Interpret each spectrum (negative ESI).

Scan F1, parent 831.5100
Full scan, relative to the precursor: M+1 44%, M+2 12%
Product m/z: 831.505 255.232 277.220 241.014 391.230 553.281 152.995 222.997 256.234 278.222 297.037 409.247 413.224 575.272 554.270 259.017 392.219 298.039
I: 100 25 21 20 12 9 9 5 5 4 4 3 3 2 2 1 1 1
ann: [precursor] [C16H31O2-] - - [C26H31O3-] - [C3H6O5P-] - - - [C9H14O9P-] - [C25H34O3P-] - - - - -
Annotation: Composition C43H76O13P-; not identified further. Estimated probability 0.99. RT 3.6 min. Energy setting: 20.

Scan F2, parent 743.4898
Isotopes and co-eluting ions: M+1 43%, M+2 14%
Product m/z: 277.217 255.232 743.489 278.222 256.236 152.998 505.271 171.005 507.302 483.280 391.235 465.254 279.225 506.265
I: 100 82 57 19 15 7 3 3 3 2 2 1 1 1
ann: [C18H29O2-] [C16H31O2-] [precursor] - - - - - - - - - - -
Annotation: Likely formula C40H73O10P ([M-H]-, ion C40H72O10P-). Estimated probability 0.97. RT 3.6 min. Energy setting: 20.

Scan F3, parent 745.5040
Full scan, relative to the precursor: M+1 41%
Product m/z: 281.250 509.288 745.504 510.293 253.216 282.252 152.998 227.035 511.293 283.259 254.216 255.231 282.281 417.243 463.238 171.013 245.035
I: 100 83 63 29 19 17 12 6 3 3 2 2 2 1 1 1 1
ann: [C18H33O2-] [C24H46O9P-] [precursor] - [C16H29O2-] - - [C13H7O4-] - - - - - - - - -
Annotation: Best ion formula, uncertain: C40H74O10P-. RT 3.9 min. Energy setting: 20.

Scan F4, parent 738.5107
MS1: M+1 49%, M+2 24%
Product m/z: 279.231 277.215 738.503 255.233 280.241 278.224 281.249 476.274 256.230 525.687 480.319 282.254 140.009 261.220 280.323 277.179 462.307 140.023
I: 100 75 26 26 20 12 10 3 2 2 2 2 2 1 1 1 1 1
ann: [C18H31O2-] [C18H29O2-] [precursor] - - - [C18H33O2-] - - - - - - - - - - -
Annotation: [M-H]- of C41H74NO8P. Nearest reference: PE 18:2_18:2; the fit is partial. RT 4.1 min. Energy setting: 20.

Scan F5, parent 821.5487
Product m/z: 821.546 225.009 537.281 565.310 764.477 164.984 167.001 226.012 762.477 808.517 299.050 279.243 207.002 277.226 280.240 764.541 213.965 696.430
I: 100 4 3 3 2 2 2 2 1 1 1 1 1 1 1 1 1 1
ann: [precursor] - - - [C39H72O12S-•] - [C4H7O5S-] - - - - - - - - - - -
Annotation: Lipid: SQDG 34:0 (C43H82O12S, [M-H]-). RT 4.1 min. Energy setting: 20.

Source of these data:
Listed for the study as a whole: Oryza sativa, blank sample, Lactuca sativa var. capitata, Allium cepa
Acquired on: Waters Xevo G2 Q-Tof
Sample: cultivar: Katsura ooshirouri; tissue: leaf, stem; organism: Cucumis melo; growth med: soil (promix and vermiculite)
Data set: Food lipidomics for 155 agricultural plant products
